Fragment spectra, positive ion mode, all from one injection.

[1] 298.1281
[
* (280.118 : 1000) <C14H18NO5+>
* (298.129 : 293) <C14H20NO6+ precursor>
* (281.122 : 208)
* (234.116 : 205)
* (120.081 : 168) <C8H10N+>
* (262.104 : 128)
* (296.159 : 102)
* (132.080 : 88) <C9H10N+>
* (252.124 : 78)
* (263.110 : 74)
* (296.108 : 74)
* (178.087 : 70) <C10H12NO2+>
* (170.101 : 69)
* (259.776 : 69)
* (147.113 : 67)
* (192.104 : 67)
* (131.061 : 66)
* (133.074 : 66)
* (255.136 : 62)
* (270.140 : 60)
* (144.075 : 56)
* (156.081 : 53) <C11H10N+>
* (166.073 : 53)
* (162.089 : 52)
* (221.124 : 51)
* (279.094 : 51)
* (155.044 : 47)
* (198.092 : 47) <C13H12NO+>
* (260.049 : 47)
* (264.084 : 45)
* (282.103 : 45)
* (125.090 : 44)
* (221.095 : 44)
* (112.084 : 41)
* (85.026 : 40)
* (129.105 : 40)
]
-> The ion is C14H20NO6+. Confidence 0.93. Elutes at 91 s.

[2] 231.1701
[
* (231.171 : 1000) <C11H23N2O3+ precursor>
* (86.096 : 648) <C5H12N+>
* (116.072 : 105)
* (132.101 : 83) <C6H14NO2+>
* (212.121 : 42)
* (199.100 : 40)
* (133.104 : 39)
* (131.073 : 37)
* (87.100 : 36)
* (122.096 : 35) <C8H12N+>
* (135.069 : 35)
* (229.159 : 33)
* (117.070 : 30) <C9H9+>
* (194.029 : 28)
* (138.064 : 25)
* (166.086 : 25)
* (213.092 : 25)
* (184.107 : 24)
* (147.056 : 23)
* (213.139 : 23)
* (175.123 : 23)
* (194.048 : 22)
* (140.067 : 21)
* (149.059 : 21)
* (185.100 : 21)
* (213.066 : 21)
* (118.068 : 20)
* (119.047 : 20)
* (158.068 : 20)
* (185.035 : 20)
* (210.758 : 20)
]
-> Ion C11H23N2O3+, likely [M+H]+ of C11H22N2O3; structure open. Confidence 0.91. Elutes at 104 s.

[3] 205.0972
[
* (188.071 : 1000) <C11H10NO2+>
* (146.059 : 242) <C9H8NO+>
* (205.097 : 237) <C11H13N2O2+ precursor>
* (189.073 : 121)
* (118.066 : 87) <C8H8N+>
* (144.080 : 81) <C10H10N+>
* (159.092 : 56) <C10H11N2+>
* (170.060 : 32) <C11H8NO+>
* (132.082 : 31)
]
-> Putatively Tryptophan (C11H12N2O2, [M+H]+): NC(Cc1c[nH]c2ccccc12)C(=O)O The isomer O=C(O)CNCc1c[nH]c2ccccc12 fits about as well. Elutes at 105 s.

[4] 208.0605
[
* (162.055 : 1000) <C9H8NO2+>
* (208.060 : 431) <C10H10NO4+ precursor>
* (190.050 : 263) <C10H8NO3+>
* (163.058 : 70)
* (144.045 : 41) <C9H6NO+>
]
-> The ion is C10H10NO4+. Confidence 1.00. Elutes at 121 s.

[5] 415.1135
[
* (162.055 : 1000) <C9H8NO2+>
* (208.061 : 600) <C10H10NO4+>
* (190.049 : 185) <C10H8NO3+>
* (209.064 : 90)
* (163.058 : 75)
]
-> The ion is C20H19N2O8+. Confidence 0.98. Elutes at 123 s.

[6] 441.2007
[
* (177.055 : 1000) <C10H9O3+ feruloyl acylium>
* (441.202 : 781) <C24H29N2O6+ precursor>
* (265.154 : 456) <C14H21N2O3+ (piece *NCCCCNC(=O)C=Cc1ccc(O)c(OC)c1)>
* (145.029 : 257) <C9H5O2+>
* (178.058 : 102)
* (266.157 : 64)
* (291.135 : 50)
* (149.062 : 39)
* (117.032 : 35)
]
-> Putatively Diferuloyl putrescine (C24H28N2O6, [M+H]+): c1cc(C=CC(=O)NCCCCNC(=O)C=Cc2ccc(O)c(OC)c2)cc(OC)c1O No standard was run, so an isomer is possible. Elutes at 235 s.

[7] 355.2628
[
* (355.263 : 1000) <C24H35O2+ precursor>
* (213.163 : 132) <C16H21+>
* (261.184 : 70) <C17H25O2+>
* (145.101 : 51) <C11H13+>
* (173.130 : 51)
* (159.120 : 49)
* (247.172 : 49)
* (133.101 : 45) <C10H13+>
* (131.085 : 42) <C10H11+>
* (135.115 : 41)
* (161.132 : 36) <C12H17+>
* (227.181 : 34)
* (211.147 : 34) <C16H19+>
* (299.204 : 32)
* (157.101 : 30) <C12H13+>
* (81.069 : 29) <C6H9+>
* (199.147 : 29) <C15H19+>
* (171.116 : 28) <C13H15+>
* (147.116 : 27) <C11H15+>
* (245.151 : 27)
* (259.168 : 27)
* (214.171 : 27) <C16H22+•>
* (107.084 : 26) <C8H11+>
* (337.251 : 26) <C24H33O+>
* (215.180 : 26) <C16H23+>
* (119.084 : 26) <C9H11+>
* (353.246 : 25)
* (255.208 : 23)
* (239.175 : 23)
* (187.150 : 22)
* (255.175 : 21)
* (241.196 : 21) <C18H25+>
* (183.116 : 20) <C14H15+>
* (289.211 : 20)
* (262.189 : 20)
* (143.083 : 20)
]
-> The ion is C24H35O2+. Confidence 0.98. Elutes at 276 s.

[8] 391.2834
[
* (355.262 : 1000) <C24H35O2+>
* (391.284 : 557) <C24H39O4+ precursor>
* (373.274 : 450) <C24H37O3+>
* (356.264 : 183)
* (337.255 : 171)
* (371.256 : 138)
* (389.269 : 116)
* (147.118 : 100)
* (193.123 : 84)
* (309.257 : 83) <C23H33+>
* (374.278 : 78)
* (145.101 : 67) <C11H13+>
* (213.163 : 65) <C16H21+>
* (135.116 : 63) <C10H15+>
* (353.248 : 57)
* (121.100 : 53) <C9H13+>
* (161.132 : 52) <C12H17+>
* (273.184 : 52) <C18H25O2+>
* (338.260 : 48)
* (107.086 : 45) <C8H11+>
* (171.117 : 45) <C13H15+>
* (173.129 : 44)
* (157.102 : 44)
* (355.216 : 42)
* (159.115 : 41)
* (229.160 : 36)
* (259.168 : 33)
* (243.175 : 33)
* (247.165 : 33)
* (119.086 : 31)
* (245.148 : 30)
]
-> The ion is C24H39O4+. Confidence 1.00. Elutes at 280 s.

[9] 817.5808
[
* (355.263 : 1000) <C24H35O2+>
* (373.274 : 981) <C24H37O3+>
* (353.247 : 381) <C24H33O2+>
* (389.268 : 298) <C24H37O4+>
* (391.284 : 224) <C24H39O4+>
* (356.266 : 223)
* (374.276 : 219)
* (371.259 : 215) <C24H35O3+>
* (407.279 : 154) <C24H39O5+>
* (815.573 : 128)
* (335.239 : 117)
* (337.251 : 93) <C24H33O+>
* (159.117 : 77) <C12H15+>
* (408.279 : 74)
* (271.169 : 69) <C18H23O2+>
* (161.133 : 67) <C12H17+>
* (392.288 : 65)
* (390.270 : 60)
* (338.255 : 59)
* (354.250 : 56)
* (817.580 : 55)
* (147.116 : 54) <C11H15+>
* (209.130 : 45)
* (375.278 : 44)
* (357.270 : 42)
* (372.260 : 40)
* (317.229 : 37)
* (259.167 : 37)
* (207.137 : 36)
* (409.298 : 36)
* (199.147 : 34)
* (213.159 : 34)
* (344.265 : 33)
* (273.182 : 30)
* (343.259 : 30)
* (175.148 : 30)
]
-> The ion is C48H81O10+. Confidence 1.00. Elutes at 308 s.

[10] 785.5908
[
* (357.278 : 1000) <C24H37O2+>
* (358.281 : 364)
* (375.294 : 123)
* (135.116 : 55) <C10H15+>
* (373.270 : 39)
* (359.285 : 38)
* (243.207 : 34)
* (376.296 : 33)
* (391.287 : 32)
]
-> The ion is C48H81O8+. Confidence 0.99. Elutes at 350 s.

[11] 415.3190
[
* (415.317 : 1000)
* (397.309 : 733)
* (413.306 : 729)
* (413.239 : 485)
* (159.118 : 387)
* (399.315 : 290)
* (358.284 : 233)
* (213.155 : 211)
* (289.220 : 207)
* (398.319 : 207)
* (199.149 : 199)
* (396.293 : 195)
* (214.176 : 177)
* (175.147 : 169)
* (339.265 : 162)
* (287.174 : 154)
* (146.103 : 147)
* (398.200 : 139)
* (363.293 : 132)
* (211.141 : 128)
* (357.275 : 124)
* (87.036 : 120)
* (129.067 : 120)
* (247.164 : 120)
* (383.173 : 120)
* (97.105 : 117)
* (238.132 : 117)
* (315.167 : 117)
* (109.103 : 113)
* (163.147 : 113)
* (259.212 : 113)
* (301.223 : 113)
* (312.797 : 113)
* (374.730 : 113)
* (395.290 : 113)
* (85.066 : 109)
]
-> No confident match or formula. Elutes at 351 s.

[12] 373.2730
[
* (355.262 : 1000) <C24H35O2+>
* (373.269 : 461) <C24H37O3+ precursor>
* (356.267 : 243)
* (371.294 : 190)
* (109.103 : 147)
* (173.133 : 132) <C13H17+>
* (371.319 : 127)
* (165.128 : 124) <C11H17O+>
* (313.220 : 111)
* (120.057 : 106) <C8H8O+•>
* (148.073 : 106)
* (274.196 : 91)
* (371.217 : 91)
* (312.238 : 86)
* (316.182 : 86)
* (177.090 : 84) <C11H13O2+>
* (217.158 : 84) <C15H21O+>
* (353.201 : 84)
* (262.198 : 81)
* (201.168 : 76)
* (202.177 : 76)
* (220.114 : 76)
* (261.180 : 76)
* (326.230 : 76)
* (77.025 : 71)
* (165.918 : 71)
* (231.177 : 71)
* (195.118 : 68)
* (93.065 : 66)
* (147.115 : 66)
* (181.106 : 66)
* (187.149 : 66)
* (362.673 : 66)
* (133.056 : 63)
* (159.007 : 63)
* (222.119 : 63)
]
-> The ion is C24H37O3+. Confidence 0.98. Elutes at 386 s.

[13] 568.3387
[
* (568.338 : 1000) <C30H51NO7P+ precursor>
* (184.073 : 544) <C5H15NO4P+>
* (104.106 : 177) <C5H14NO+>
* (566.318 : 93)
* (125.000 : 86) <C2H6O4P+>
* (507.251 : 34)
* (550.325 : 25)
* (185.076 : 25)
* (508.251 : 22)
* (105.109 : 18)
* (166.061 : 16)
]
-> Fragments are those of a lysophosphatidylcholine. Mass fits LPC 22:6, C30H50NO7P, as [M+H]+. The chain is known only by its carbons and double bonds. Elutes at 435 s.

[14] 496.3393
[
* (184.073 : 1000) <C5H15NO4P+>
* (496.340 : 503) <C24H51NO7P+ precursor>
* (313.274 : 159) <C19H37O3+>
* (393.240 : 56) <C19H38O6P+>
* (185.077 : 47)
* (125.000 : 44) <C2H6O4P+>
* (106.050 : 34)
]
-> The ion is C24H51NO7P+. Confidence 1.00. Elutes at 443 s.

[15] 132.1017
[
* (86.096 : 1000) <C5H12N+>
* (132.100 : 925) <C6H14NO2+ precursor>
* (92.949 : 134)
* (92.058 : 83)
]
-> Ion C6H14NO2+, likely [M+H]+ of C6H13NO2; structure open. Confidence 0.98. Elutes at 443 s.
Possible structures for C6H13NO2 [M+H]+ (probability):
- Isoleucine, CCC(C)C(N)C(=O)O: 30%
- Leucine, CC(C)CC(N)C(=O)O: 5%
- not listed: 65%

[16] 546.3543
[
* (184.074 : 1000)
* (546.351 : 557) <C28H53NO7P+ precursor>
* (544.338 : 159)
* (104.107 : 76) <C5H14NO+>
* (185.073 : 73)
* (125.000 : 65) <C2H6O4P+>
* (543.323 : 34)
]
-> LPC 20:3, C28H52NO7P, [M+H]+; lysophosphatidylcholine by its class-specific fragments. Elutes at 446 s.

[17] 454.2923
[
* (313.274 : 1000) <C19H37O3+>
* (454.292 : 938) <C21H45NO7P+ precursor>
* (436.282 : 285) <C21H43NO6P+>
* (314.277 : 147)
* (282.280 : 108) <C18H36NO+>
* (393.240 : 85) <C19H38O6P+>
* (216.064 : 66)
* (437.286 : 52)
]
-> Lipid: LPE 16:0 (C21H44NO7P, [M+H]+). Branching and the place of the chain on the backbone are not determined. Elutes at 448 s.

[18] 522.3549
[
* (184.073 : 1000) <C5H15NO4P+>
* (522.355 : 471) <C26H53NO7P+ precursor>
* (124.999 : 61) <C2H6O4P+>
* (185.076 : 56)
* (86.097 : 32)
]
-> Level 3: LPC 18:1 | C26H52NO7P | [M+H]+. The chain is known only by its carbons and double bonds. Elutes at 455 s.

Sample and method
Species: Mus musculus
Instrument: maXis
Study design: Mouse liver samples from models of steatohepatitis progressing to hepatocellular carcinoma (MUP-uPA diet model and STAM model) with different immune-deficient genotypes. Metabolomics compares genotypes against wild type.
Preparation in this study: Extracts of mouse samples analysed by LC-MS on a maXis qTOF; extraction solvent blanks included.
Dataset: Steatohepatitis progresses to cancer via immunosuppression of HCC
Keywords: HCC, NAFLD, NASH
